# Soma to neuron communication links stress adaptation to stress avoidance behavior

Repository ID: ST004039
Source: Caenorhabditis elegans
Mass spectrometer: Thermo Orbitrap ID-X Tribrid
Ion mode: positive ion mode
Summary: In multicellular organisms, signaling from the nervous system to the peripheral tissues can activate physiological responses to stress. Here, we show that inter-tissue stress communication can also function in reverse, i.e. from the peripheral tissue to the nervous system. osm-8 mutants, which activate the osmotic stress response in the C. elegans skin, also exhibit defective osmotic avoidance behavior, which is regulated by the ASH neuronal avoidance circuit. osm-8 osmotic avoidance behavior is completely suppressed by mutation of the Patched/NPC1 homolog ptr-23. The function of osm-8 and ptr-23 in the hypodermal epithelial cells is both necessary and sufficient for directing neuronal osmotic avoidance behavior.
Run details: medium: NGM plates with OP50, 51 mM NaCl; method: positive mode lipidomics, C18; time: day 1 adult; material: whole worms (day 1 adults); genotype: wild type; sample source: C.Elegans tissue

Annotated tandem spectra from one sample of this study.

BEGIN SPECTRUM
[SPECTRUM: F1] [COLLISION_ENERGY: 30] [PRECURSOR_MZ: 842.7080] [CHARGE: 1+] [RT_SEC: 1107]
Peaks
184.0745 (10) C12H10NO+
238.2530 (18) C16H32N+
250.2527 (100) C17H32N+
259.2616 (10)
300.1707 (10) C19H24O3+•
305.3601 (9)
462.8561 (10)
644.6383 (31)
842.6978 (28) precursor
END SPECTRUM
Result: [M+H]+ of HexCer 43:1;O3, C49H95NO9. Confidence 0.93.

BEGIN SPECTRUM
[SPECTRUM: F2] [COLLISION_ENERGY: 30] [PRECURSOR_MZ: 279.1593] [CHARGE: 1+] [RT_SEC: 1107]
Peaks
123.0805 (8) C8H11O+ (loss of C8H12O3)
149.0231 (100) C8H5O3+ (loss of C8H18O)
167.0342 (8) C8H7O4+ (loss of C8H16)
END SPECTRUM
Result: Composition C16H23O4+; not identified further. Confidence 1.00.
Structure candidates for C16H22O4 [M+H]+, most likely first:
  Diisobutyl phthalate, CC(C)COC(=O)c1ccccc1C(=O)OCC(C)C, p=0.26
  Octyl hydrogen phthalate, CCCCCCCCOC(=O)c1ccccc1C(=O)O, p=0.06
  Dibutyl phthalate, CCCCOC(=O)c1ccccc1C(=O)OCCCC, p=0.04
  not listed, p=0.64

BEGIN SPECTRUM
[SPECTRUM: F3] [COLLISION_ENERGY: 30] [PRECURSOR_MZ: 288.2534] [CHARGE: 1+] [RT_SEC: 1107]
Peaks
88.0758 (44) C4H10NO+
106.0859 (100) C4H12NO2+ (loss of C12H22O)
120.1187 (8)
227.2005 (19) C14H27O2+ (loss of C2H7NO)
288.2533 (19) precursor
END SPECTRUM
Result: [M+H]+ of C16H33NO3: Lauryl diethanolamide, CCCCCCCCCCCC(=O)N(CCO)CCO, or an isomer much like it. Confidence 0.99.
Structure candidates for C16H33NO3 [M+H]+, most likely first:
  Lauryl diethanolamide, CCCCCCCCCCCC(=O)N(CCO)CCO, p=0.16
  not listed, p=0.84

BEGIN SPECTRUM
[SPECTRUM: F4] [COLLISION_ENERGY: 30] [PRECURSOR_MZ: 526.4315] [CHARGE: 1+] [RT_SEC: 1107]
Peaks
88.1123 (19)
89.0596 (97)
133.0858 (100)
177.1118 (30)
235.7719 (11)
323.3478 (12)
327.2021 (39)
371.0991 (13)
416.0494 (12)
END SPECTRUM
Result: Ion C27H60NO8+, likely [M+NH4]+ of C27H56O8; structure open. Confidence 0.96.
Structure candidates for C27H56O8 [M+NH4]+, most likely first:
  CCCCCCCCCCCCCOCCOCCOCCOCCOCCOCCOCCO, p=0.19
  CCCCCCCCCCCC(C)OCCOCCOCCOCCOCCOCCOCCO (in silico), p=0.10
  not listed, p=0.71

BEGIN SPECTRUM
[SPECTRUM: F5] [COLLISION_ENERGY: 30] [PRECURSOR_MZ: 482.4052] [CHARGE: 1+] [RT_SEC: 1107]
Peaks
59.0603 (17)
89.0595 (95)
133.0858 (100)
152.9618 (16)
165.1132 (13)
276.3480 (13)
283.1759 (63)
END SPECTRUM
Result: Ion C25H56NO7+, likely [M+NH4]+ of C25H52O7; structure open. Class: Organooxygen compounds. Confidence 0.90.
Structure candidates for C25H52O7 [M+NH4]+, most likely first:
  CCCCCCCCCCCCCOCCOCCOCCOCCOCCOCCO, p=0.28
  CCCCCCCCCCCC(C)OCCOCCOCCOCCOCCOCCO (in silico), p=0.06
  not listed, p=0.66

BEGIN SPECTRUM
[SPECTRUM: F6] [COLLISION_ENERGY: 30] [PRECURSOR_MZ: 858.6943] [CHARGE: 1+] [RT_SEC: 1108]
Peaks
95.0855 (2)
184.0523 (4)
184.0731 (100) C5H15NO4P+
185.1324 (2)
651.4008 (2)
858.6828 (2) precursor
END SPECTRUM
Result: Level 3: PC 41:1 | C49H96NO8P | [M+H]+. Only the total of carbons and double bonds is known.

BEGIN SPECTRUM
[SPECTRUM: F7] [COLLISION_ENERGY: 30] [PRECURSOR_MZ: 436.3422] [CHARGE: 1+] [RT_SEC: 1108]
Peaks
57.0699 (10) C4H9+
59.0603 (3)
71.0854 (15) C5H11+
74.0963 (6)
88.1119 (5)
97.0644 (4)
99.0436 (2)
113.1322 (3)
149.0231 (100) C8H5O3+
167.0338 (24) C8H7O4+
END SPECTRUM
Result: Ion C26H46NO4+, likely [M+NH4]+ of C26H42O4; structure open. Confidence 0.97.

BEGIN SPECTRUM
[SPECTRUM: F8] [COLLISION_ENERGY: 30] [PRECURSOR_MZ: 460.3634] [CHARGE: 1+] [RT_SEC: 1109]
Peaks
59.0599 (26)
88.1119 (100)
102.1275 (62)
119.0854 (99) C9H11+
135.0802 (33) C9H11O+
159.0654 (94) C7H11O4+
185.2202 (26)
257.2064 (38)
289.3064 (28)
383.3168 (62)
END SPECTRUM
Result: Composition C25H50NO6+; not identified further. Confidence 0.96.

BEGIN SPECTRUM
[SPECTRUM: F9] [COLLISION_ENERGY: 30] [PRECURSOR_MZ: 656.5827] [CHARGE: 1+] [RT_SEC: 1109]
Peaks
83.0855 (16) C6H11+
85.0647 (33) C5H9O+
95.0854 (29) C7H11+
109.1008 (23) C8H13+
369.2991 (70) C22H41O4+
383.3154 (100) C23H43O4+
397.3302 (83) C24H45O4+
411.3468 (57) C25H47O4+
537.4868 (94) C34H65O4+ (loss of C5H13NO2)
638.6399 (15)
END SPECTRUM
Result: Composition C39H78NO6+; not identified further. Confidence 0.99.

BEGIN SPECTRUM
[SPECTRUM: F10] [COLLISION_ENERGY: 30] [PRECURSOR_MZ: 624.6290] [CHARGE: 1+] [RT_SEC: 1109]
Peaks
81.0697 (5) C6H9+
88.1122 (7) C5H14N+
238.2541 (7)
252.2691 (15) C17H34N+
270.2781 (27) C17H36NO+
337.2755 (7)
354.3727 (18) C23H48NO+
588.6121 (6)
606.6183 (100) C40H80NO2+ (loss of H2O)
607.6252 (11)
END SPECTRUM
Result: Ion C40H82NO3+, likely [M+H]+ of C40H81NO3; structure open. Confidence 0.97.

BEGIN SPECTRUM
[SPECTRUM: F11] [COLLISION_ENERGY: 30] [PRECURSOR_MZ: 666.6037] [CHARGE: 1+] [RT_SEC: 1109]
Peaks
83.0855 (11) C6H11+
95.0854 (7) C7H11+
97.1009 (11) C7H13+
109.1011 (8) C8H13+
121.1016 (6) C9H13+
250.2534 (14) C17H32N+
261.2574 (5) C19H33+
353.3050 (100) C22H41O3+
354.3090 (6)
631.5648 (26) C41H75O4+ (loss of H2O + NH3)
END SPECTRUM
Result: Head-group and chain ions give diacylglycerol: DG 19:1_19:1, C41H76O5, [M+NH4]+. Double-bond positions are not determined.

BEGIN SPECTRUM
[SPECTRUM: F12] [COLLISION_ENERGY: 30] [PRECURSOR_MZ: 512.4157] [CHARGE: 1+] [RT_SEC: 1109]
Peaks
88.1121 (18)
89.0597 (94) C4H9O2+
102.1278 (16)
133.0856 (100) C6H13O3+
161.9801 (13)
177.1130 (31)
256.2638 (20) C16H34NO+
283.2621 (26)
327.2003 (23) C14H31O8+ (loss of C12H27N)
END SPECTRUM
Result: Ion C26H58NO8+, likely [M+NH4]+ of C26H54O8; structure open. Class: Organooxygen compounds. Confidence 0.93.
Structure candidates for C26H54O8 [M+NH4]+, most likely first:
  Dodecylheptaglycol, CCCCCCCCCCCCOCCOCCOCCOCCOCCOCCOCCO, p=0.30
  CCCCCCCCCCC(C)OCCOCCOCCOCCOCCOCCOCCO (in silico), p=0.05
  not listed, p=0.65

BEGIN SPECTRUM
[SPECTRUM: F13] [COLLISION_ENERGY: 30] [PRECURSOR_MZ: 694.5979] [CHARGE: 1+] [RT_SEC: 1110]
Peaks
81.0698 (18) C6H9+
95.0853 (25) C7H11+
109.1009 (17) C8H13+
121.1009 (15) C9H13+
265.2525 (18) C18H33O+
381.2997 (57) C23H41O4+
395.3154 (100) C24H43O4+
409.3312 (93) C25H45O4+
589.5188 (48) C38H69O4+ (loss of C4H11NO2)
617.5496 (17) C40H73O4+ (loss of C2H7NO2)
END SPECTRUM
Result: Tentative composition C42H80NO6+.

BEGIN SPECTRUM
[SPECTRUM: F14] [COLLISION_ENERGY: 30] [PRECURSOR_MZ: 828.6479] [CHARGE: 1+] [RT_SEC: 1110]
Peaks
88.1118 (9) C5H14N+
95.0855 (10) C7H11+
110.8922 (7)
113.0598 (16) C6H9O2+
184.0732 (100) C5H15NO4P+
426.2154 (8)
687.6307 (62)
END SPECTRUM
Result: Composition C47H91NO8P+; not identified further. Confidence 0.98.

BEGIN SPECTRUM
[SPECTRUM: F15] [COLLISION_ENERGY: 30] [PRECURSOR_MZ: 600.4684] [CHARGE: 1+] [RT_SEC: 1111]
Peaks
88.1121 (30)
89.0593 (100) C4H9O2+
133.0861 (70) C6H13O3+
177.1126 (26) C8H17O4+
250.2550 (43)
479.4244 (16)
END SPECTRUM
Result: Composition C30H66NO10+; not identified further. Class: Organooxygen compounds. Confidence 0.90.

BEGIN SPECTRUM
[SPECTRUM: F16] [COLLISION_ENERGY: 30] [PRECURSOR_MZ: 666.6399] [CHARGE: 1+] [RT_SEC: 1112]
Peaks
81.0695 (2)
238.2527 (25) C16H32N+
250.2528 (100) C17H32N+
251.2574 (3)
268.2631 (14) C17H34NO+
353.3049 (9) C22H41O3+
618.6182 (5) C41H80NO2+ (loss of CH4O2)
630.6173 (12) C42H80NO2+ (loss of 2 H2O)
631.5804 (2)
648.6326 (5)
END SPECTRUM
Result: Composition C42H84NO4+; not identified further. Confidence 1.00.

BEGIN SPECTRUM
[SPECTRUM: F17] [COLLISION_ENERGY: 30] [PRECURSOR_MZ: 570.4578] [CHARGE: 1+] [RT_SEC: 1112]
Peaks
68.0720 (11)
77.9119 (10)
88.1122 (17)
89.0594 (100) C4H9O2+
105.8727 (10)
133.0856 (93) C6H13O3+
177.1126 (32) C8H17O4+
233.8848 (10)
371.2280 (20)
END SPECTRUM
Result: Ion C29H64NO9+, likely [M+NH4]+ of C29H60O9; structure open. Confidence 0.93.
Structure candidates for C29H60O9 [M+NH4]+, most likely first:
  CCCCCCCCCCCC(C)OCCOCCOCCOCCOCCOCCOCCOCCO, p=0.26
  CCCCCCCCCCCCCOCCOCCOCCOCCOCCOCCOCCOCCO, p=0.14
  CCCCCCCCCCC(CC)OCCOCCOCCOCCOCCOCCOCCOCCO (in silico), p=0.04
  CCCCCCC(CCCCCC)OCCOCCOCCOCCOCCOCCOCCOCCO (in silico), p=0.03
  not listed, p=0.53

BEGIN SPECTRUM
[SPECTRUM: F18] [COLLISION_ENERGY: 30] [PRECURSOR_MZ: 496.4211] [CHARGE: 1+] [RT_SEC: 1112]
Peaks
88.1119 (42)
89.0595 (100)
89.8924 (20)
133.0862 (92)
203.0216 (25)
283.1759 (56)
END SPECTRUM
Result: Composition C26H58NO7+; not identified further. Confidence 0.92.

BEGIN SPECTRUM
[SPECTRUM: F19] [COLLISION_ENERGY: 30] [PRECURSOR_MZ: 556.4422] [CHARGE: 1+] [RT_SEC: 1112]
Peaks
88.1117 (39)
89.0595 (100) C4H9O2+
106.0651 (16)
133.0858 (95) C6H13O3+
177.1123 (23) C8H17O4+
253.0992 (20)
371.2284 (30)
END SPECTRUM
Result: Composition C28H62NO9+; not identified further. Class: Organooxygen compounds. Confidence 1.00.

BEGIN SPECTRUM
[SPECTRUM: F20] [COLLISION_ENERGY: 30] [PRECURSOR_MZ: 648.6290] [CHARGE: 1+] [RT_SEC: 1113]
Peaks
238.2528 (25) C16H32N+
250.2528 (100) C17H32N+
251.2572 (4)
268.2632 (15) C17H34NO+
398.3994 (2)
618.6175 (4)
630.6180 (9) C42H80NO2+ (loss of H2O)
648.6344 (3) precursor
END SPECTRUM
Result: Composition C42H82NO3+; not identified further. Confidence 1.00.
